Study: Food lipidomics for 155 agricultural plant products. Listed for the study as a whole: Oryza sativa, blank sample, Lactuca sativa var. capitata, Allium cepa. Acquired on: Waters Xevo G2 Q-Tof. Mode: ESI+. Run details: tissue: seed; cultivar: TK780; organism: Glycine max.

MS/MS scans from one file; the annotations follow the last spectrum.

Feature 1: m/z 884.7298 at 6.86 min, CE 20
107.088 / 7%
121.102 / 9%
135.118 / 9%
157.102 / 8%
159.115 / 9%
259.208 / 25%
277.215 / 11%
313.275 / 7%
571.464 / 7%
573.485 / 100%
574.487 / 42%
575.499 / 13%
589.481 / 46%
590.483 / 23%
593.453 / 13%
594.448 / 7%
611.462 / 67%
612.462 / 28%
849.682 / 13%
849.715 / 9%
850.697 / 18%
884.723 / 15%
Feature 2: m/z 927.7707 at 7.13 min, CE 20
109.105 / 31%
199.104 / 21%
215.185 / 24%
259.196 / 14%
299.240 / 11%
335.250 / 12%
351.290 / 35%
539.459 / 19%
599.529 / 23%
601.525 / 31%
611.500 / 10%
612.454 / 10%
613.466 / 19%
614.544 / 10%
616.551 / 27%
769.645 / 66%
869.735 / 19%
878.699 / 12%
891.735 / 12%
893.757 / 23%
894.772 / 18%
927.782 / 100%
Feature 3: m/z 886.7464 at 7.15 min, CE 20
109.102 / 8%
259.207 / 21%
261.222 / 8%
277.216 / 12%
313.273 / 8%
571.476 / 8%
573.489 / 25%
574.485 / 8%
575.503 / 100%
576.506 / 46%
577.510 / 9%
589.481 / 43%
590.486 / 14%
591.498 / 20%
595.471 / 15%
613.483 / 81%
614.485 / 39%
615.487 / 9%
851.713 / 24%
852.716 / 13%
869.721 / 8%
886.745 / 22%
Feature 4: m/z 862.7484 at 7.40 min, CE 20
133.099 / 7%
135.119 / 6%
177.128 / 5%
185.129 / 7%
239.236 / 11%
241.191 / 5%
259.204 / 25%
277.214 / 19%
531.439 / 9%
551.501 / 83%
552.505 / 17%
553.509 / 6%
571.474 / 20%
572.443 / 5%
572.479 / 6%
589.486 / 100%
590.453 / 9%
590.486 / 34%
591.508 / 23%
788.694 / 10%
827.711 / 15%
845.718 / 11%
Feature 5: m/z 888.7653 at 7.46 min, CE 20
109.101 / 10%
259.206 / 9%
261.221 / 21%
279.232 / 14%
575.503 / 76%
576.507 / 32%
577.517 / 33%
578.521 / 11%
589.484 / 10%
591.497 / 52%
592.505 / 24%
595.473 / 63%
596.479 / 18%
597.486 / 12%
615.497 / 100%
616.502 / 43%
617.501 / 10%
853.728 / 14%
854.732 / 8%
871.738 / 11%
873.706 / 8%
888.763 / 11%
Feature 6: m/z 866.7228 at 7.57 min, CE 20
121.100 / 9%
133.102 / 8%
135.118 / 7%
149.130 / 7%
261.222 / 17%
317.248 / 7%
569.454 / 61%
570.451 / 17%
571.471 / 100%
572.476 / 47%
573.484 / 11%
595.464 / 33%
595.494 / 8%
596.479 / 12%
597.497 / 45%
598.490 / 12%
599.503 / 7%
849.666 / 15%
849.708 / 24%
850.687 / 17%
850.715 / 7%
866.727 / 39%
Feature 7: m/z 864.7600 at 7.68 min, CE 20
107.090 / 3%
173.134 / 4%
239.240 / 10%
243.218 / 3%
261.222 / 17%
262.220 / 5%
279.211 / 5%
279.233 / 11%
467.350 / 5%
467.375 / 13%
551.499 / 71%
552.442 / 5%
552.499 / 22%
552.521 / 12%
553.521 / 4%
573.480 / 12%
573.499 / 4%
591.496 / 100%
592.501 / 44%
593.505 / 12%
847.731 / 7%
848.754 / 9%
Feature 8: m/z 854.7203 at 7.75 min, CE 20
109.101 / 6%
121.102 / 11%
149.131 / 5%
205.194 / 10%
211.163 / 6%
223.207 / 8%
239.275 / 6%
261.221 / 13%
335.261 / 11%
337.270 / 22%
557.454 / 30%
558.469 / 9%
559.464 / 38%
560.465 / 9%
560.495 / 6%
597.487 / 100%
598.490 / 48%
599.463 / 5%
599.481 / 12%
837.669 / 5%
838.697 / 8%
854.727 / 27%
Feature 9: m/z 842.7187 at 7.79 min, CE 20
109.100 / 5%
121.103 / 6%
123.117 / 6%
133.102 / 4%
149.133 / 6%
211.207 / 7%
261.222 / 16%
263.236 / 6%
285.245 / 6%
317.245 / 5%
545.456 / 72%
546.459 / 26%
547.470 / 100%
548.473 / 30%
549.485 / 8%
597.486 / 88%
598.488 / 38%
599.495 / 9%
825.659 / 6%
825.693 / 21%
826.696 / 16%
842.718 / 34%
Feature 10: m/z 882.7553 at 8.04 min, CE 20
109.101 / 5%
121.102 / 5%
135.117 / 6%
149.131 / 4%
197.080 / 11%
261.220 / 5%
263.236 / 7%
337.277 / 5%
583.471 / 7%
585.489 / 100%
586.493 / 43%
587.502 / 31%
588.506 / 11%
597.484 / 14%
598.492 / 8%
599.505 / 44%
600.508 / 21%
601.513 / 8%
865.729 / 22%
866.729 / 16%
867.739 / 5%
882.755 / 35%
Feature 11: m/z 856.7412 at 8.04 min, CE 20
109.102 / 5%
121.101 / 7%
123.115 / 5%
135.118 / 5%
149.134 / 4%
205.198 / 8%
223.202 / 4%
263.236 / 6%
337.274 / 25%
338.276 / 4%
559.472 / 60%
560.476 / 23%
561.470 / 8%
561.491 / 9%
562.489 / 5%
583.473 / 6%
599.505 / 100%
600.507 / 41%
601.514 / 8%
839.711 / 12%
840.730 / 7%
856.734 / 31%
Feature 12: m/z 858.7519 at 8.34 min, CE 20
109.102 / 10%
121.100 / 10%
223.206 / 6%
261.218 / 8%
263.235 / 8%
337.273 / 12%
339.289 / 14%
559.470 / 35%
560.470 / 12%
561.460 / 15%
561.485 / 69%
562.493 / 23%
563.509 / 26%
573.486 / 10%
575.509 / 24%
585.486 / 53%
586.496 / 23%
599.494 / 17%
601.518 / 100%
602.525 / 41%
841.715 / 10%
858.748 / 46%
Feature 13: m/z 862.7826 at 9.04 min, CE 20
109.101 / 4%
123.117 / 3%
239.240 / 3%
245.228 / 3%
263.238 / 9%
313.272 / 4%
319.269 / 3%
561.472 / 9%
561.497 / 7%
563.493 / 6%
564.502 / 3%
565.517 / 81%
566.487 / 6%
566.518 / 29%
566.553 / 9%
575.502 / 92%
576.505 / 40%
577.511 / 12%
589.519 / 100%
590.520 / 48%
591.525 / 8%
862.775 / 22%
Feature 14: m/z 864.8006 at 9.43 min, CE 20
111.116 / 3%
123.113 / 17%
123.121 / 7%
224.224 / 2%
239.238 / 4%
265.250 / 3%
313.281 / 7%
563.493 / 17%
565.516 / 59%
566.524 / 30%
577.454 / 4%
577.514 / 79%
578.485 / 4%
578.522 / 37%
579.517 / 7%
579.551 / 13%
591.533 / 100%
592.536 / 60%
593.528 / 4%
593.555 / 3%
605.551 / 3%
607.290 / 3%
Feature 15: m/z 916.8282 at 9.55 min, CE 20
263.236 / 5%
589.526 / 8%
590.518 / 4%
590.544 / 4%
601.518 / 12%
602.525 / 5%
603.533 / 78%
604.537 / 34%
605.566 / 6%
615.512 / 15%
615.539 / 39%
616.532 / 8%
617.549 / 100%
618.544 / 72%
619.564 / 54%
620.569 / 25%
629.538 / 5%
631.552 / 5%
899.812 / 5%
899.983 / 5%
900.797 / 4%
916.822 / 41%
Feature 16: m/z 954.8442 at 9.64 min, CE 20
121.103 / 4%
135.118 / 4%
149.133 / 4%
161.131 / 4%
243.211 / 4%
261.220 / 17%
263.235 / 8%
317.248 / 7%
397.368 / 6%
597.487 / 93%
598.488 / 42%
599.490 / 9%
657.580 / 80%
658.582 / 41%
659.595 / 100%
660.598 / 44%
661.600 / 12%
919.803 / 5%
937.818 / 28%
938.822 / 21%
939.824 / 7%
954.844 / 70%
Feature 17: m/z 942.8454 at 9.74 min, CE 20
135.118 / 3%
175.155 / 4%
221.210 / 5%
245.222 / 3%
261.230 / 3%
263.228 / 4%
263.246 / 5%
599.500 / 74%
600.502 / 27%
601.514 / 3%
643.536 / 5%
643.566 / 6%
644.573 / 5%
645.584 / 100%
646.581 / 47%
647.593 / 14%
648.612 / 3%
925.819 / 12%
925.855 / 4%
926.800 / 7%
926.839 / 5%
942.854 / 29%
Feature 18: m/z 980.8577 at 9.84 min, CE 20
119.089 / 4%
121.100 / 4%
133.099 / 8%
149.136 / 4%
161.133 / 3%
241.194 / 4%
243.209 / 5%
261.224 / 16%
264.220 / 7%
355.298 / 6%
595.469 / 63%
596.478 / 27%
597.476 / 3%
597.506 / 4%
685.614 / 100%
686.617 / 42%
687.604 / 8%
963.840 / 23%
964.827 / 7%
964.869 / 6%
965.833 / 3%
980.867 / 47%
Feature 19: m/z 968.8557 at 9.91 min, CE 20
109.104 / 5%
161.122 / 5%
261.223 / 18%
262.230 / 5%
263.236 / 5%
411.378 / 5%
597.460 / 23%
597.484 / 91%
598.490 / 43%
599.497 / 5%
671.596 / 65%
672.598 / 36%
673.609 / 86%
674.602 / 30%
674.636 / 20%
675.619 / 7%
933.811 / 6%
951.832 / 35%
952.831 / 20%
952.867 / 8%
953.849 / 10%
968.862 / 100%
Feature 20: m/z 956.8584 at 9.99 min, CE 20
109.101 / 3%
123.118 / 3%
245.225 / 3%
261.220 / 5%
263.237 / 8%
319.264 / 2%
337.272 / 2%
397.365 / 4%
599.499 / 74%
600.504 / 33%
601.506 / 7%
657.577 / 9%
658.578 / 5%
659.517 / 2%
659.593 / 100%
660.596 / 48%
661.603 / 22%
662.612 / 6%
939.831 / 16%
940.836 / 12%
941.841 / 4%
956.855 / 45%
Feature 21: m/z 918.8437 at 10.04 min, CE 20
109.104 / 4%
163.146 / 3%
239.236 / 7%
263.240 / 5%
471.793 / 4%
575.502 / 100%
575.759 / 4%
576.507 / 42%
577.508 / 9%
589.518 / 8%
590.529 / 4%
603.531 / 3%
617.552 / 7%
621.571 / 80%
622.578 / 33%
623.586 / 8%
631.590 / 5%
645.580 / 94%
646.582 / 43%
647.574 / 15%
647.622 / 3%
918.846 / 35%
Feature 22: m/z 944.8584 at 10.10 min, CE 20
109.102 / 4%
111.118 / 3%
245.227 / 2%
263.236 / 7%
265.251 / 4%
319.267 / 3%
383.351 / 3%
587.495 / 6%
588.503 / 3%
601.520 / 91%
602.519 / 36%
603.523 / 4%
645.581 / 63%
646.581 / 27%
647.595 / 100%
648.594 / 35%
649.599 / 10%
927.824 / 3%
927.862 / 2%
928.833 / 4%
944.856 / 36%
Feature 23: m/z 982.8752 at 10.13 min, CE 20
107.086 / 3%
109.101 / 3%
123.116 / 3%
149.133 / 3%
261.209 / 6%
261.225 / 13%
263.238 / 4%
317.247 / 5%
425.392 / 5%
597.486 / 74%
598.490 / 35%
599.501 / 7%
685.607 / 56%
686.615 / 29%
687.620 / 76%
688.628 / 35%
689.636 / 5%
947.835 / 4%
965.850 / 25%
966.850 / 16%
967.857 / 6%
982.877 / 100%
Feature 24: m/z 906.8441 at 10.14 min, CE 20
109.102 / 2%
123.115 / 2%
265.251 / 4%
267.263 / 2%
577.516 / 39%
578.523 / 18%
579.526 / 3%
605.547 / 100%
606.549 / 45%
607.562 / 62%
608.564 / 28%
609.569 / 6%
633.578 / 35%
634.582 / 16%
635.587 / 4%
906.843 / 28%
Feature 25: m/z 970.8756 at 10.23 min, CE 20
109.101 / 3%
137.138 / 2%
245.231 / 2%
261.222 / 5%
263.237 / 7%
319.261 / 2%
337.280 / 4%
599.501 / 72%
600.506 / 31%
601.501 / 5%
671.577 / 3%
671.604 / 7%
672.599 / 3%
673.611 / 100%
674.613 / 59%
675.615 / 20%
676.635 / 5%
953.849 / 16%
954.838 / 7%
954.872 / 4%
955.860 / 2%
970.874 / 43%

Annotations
1 (884.7298): The ion is C55H98NO7+. Likely class: Glycerolipids.
Peak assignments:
135.118 C10H15+
157.102 C12H13+
277.215 C18H29O2+
313.275 C19H37O3+
573.485 C37H65O4+
589.481 C37H65O5+
612.462 C38H62NO5+
850.697 C54H92NO6+ (loss of CH6O)
2 (927.7707): The ion is C57H103N2O7+. This ion alone may not settle the call. Confidence 0.97.
Peak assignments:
335.250 C23H31N2+
351.290 C22H39O3+
539.459 C35H59N2O2+
616.551 C36H74NO6+
769.645 C48H85N2O5+
869.735 C54H97N2O6+ (loss of C3H6O)
891.735 C57H97NO6+•
927.782 C57H103N2O7+ precursor
3 (886.7464): Likely formula C55H96O7 ([M+NH4]+, ion C55H100NO7+). Likely class: Glycerolipids.
Peak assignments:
109.102 C8H13+
259.207 C18H27O+
261.222 C18H29O+
277.216 C18H29O2+
313.273 C19H37O3+
573.489 C37H65O4+
574.485 C36H64NO4+
575.503 C37H67O4+
589.481 C37H65O5+
591.498 C37H67O5+
613.483 C39H65O5+
851.713 C55H95O6+ (loss of H2O + NH3)
852.716 C55H96O6+•
869.721 C55H97O7+ (loss of NH3)
886.745 C55H100NO7+ precursor
4 (862.7484): The ion is C53H100NO7+. Confidence 0.94.
Peak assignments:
177.128 C12H17O+
239.236 C16H31O+
531.439 C34H59O4+
551.501 C35H67O4+
589.486 C37H65O5+
827.711 C53H95O6+ (loss of H2O + NH3)
845.718 C53H97O7+ (loss of NH3)
5 (888.7653): [M+NH4]+ of C55H98O7. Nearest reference: TG 52:4;O; the fit is partial. Sum composition; the individual chains are not resolved. Compound class: triacylglycerol.
Peak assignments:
109.101 C8H13+
261.221 C18H29O+
279.232 C18H31O2+
575.503 C37H67O4+
591.497 C37H67O5+
615.497 C39H67O5+
871.738 C55H99O7+ (loss of NH3)
888.763 C55H102NO7+ precursor
6 (866.7228): The ion is C55H96NO6+. Likely class: Glycerolipids. Confidence 0.97.
Peak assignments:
133.102 C10H13+
261.222 C18H29O+
317.248 C21H33O2+
569.454 C37H61O4+
570.451 C36H60NO4+
571.471 C37H63O4+
573.484 C37H65O4+
595.494 C36H67O6+
596.479 C39H64O4+•
850.687 C54H92NO6+ (loss of CH4)
866.727 C55H96NO6+ precursor
7 (864.7600): The ion is C53H102NO7+. Likely class: Glycerolipids. Confidence 0.93.
Peak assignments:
261.222 C18H29O+
279.211 C21H27+
279.233 C18H31O2+
467.350 C31H47O3+
467.375 C28H51O5+
552.499 C34H66NO4+
591.496 C37H67O5+
8 (854.7203): Likely formula C54H92O6 ([M+NH4]+, ion C54H96NO6+). Likely class: Glycerolipids. Confidence 0.95.
Peak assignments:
109.101 C8H13+
121.102 C9H13+
261.221 C18H29O+
335.261 C24H33N+•
557.454 C36H61O4+
558.469 C32H64NO6+
560.465 C35H62NO4+
597.487 C39H65O4+
838.697 C53H92NO6+ (loss of CH4)
854.727 C54H96NO6+ precursor
9 (842.7187): Lipid: TG 50:5 (C53H92O6, [M+NH4]+).
Peak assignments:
109.100 C8H13+
123.117 C9H15+
149.133 C11H17+
211.207 C14H27O+
261.222 C18H29O+
263.236 C18H31O+
545.456 C35H61O4+
547.470 C35H63O4+
549.485 C35H65O4+
597.486 C39H65O4+
825.693 C53H93O6+ (loss of NH3)
826.696 C52H92NO6+ (loss of CH4)
842.718 C53H96NO6+ precursor
10 (882.7553): Level 3: TG 53:6 | C56H96O6 | [M+NH4]+.
Peak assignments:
109.101 C8H13+
135.117 C10H15+
197.080 C10H13O4+
263.236 C18H31O+
583.471 C38H63O4+
585.489 C38H65O4+
587.502 C38H67O4+
597.484 C39H65O4+
599.505 C39H67O4+
865.729 C56H97O6+ (loss of NH3)
882.755 C56H100NO6+ precursor
11 (856.7412): Ion formula probably C54H98NO6+.
Peak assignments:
109.102 C8H13+
121.101 C9H13+
263.236 C18H31O+
337.274 C21H37O3+
559.472 C36H63O4+
561.491 C36H65O4+
583.473 C38H63O4+
599.505 C39H67O4+
839.711 C54H95O6+ (loss of NH3)
856.734 C54H98NO6+ precursor
12 (858.7519): The ion is C54H100NO6+. Likely class: Glycerolipids. Confidence 0.99.
Peak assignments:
109.102 C8H13+
223.206 C15H27O+
337.273 C21H37O3+
339.289 C21H39O3+
559.470 C36H63O4+
560.470 C35H62NO4+
561.485 C36H65O4+
562.493 C36H66O4+•
573.486 C37H65O4+
585.486 C38H65O4+
586.496 C38H66O4+•
599.494 C38H65NO4+•
601.518 C39H69O4+
602.525 C39H70O4+•
858.748 C54H100NO6+ precursor
13 (862.7826): The ion is C54H104NO6+. Likely class: Glycerolipids.
Peak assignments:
109.101 C8H13+
263.238 C18H31O+
565.517 C36H69O4+
566.553 C36H72NO3+
575.502 C37H67O4+
589.519 C38H69O4+
14 (864.8006): Level 3: TG 51:1 | C54H102O6 | [M+NH4]+.
Peak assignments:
563.493 C35H65NO4+•
565.516 C36H69O4+
591.533 C38H71O4+
15 (916.8282): The ion is C58H110NO6+. Likely class: Glycerolipids. Confidence 0.99.
Peak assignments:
263.236 C18H31O+
601.518 C39H69O4+
603.533 C39H71O4+
615.539 C40H71O4+
616.532 C39H70NO4+
617.549 C40H73O4+
618.544 C39H72NO4+
619.564 C40H75O4+
899.812 C58H107O6+ (loss of NH3)
916.822 C58H110NO6+ precursor
16 (954.8442): The ion is C61H112NO6+. Likely class: Glycerolipids.
Peak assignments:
261.220 C18H29O+
317.248 C21H33O2+
397.368 C25H49O3+
597.487 C39H65O4+
657.580 C43H77O4+
659.595 C43H79O4+
937.818 C61H109O6+ (loss of NH3)
938.822 C60H108NO6+ (loss of CH4)
954.844 C61H112NO6+ precursor
17 (942.8454): The ion is C60H112NO6+. Confidence 0.99.
Peak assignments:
643.566 C42H75O4+
645.584 C42H77O4+
646.581 C41H76NO4+
647.593 C42H79O4+
925.819 C60H109O6+ (loss of NH3)
942.854 C60H112NO6+ precursor
18 (980.8577): triacylglycerol; TG 60:6; C63H110O6; [M+NH4]+.
Peak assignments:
355.298 C25H39O+
595.469 C39H63O4+
596.478 C39H64O4+•
685.614 C45H81O4+
963.840 C63H111O6+ (loss of NH3)
964.827 C62H110NO6+ (loss of CH4)
980.867 C63H114NO6+ precursor
19 (968.8557): The ion is C62H114NO6+. Likely class: Glycerolipids. Confidence 0.99.
Peak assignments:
261.223 C18H29O+
263.236 C18H31O+
597.484 C39H65O4+
671.596 C44H79O4+
673.609 C44H81O4+
674.636 C48H82O+•
951.832 C62H111O6+ (loss of NH3)
952.831 C61H110NO6+ (loss of CH4)
968.862 C62H114NO6+ precursor
20 (956.8584): The ion is C61H114NO6+. Confidence 1.00.
Peak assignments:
261.220 C18H29O+
263.237 C18H31O+
658.578 C42H76NO4+
659.593 C43H79O4+
661.603 C42H79NO4+•
662.612 C42H80NO4+
940.836 C60H110NO6+ (loss of CH4)
956.855 C61H114NO6+ precursor
21 (918.8437): The ion is C58H112NO6+.
Peak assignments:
239.236 C16H31O+
575.502 C37H67O4+
589.518 C38H69O4+
617.552 C40H73O4+
622.578 C39H76NO4+
645.580 C42H77O4+
918.846 C58H112NO6+ precursor
22 (944.8584): The ion is C60H114NO6+.
Peak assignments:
263.236 C18H31O+
265.251 C18H33O+
601.520 C39H69O4+
645.581 C42H77O4+
646.581 C41H76NO4+
647.595 C42H79O4+
648.594 C41H78NO4+
944.856 C60H114NO6+ precursor
23 (982.8752): The ion is C63H116NO6+. Likely class: Glycerolipids. Confidence 1.00.
Peak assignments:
107.086 C8H11+
109.101 C8H13+
123.116 C9H15+
149.133 C11H17+
263.238 C18H31O+
317.247 C21H33O2+
597.486 C39H65O4+
599.501 C39H67O4+
687.620 C44H81NO4+•
688.628 C44H82NO4+
965.850 C63H113O6+ (loss of NH3)
966.850 C62H112NO6+ (loss of CH4)
982.877 C63H116NO6+ precursor
24 (906.8441): The ion is C57H112NO6+. Likely class: Glycerolipids.
Peak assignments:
265.251 C18H33O+
577.516 C37H69O4+
605.547 C39H73O4+
906.843 C57H112NO6+ precursor
25 (970.8756): [M+NH4]+ of TG 59:4, C62H112O6 (rule-based lipid annotation).
Peak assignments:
261.222 C18H29O+
263.237 C18H31O+
599.501 C39H67O4+
673.611 C44H81O4+
953.849 C62H113O6+ (loss of NH3)
970.874 C62H116NO6+ precursor
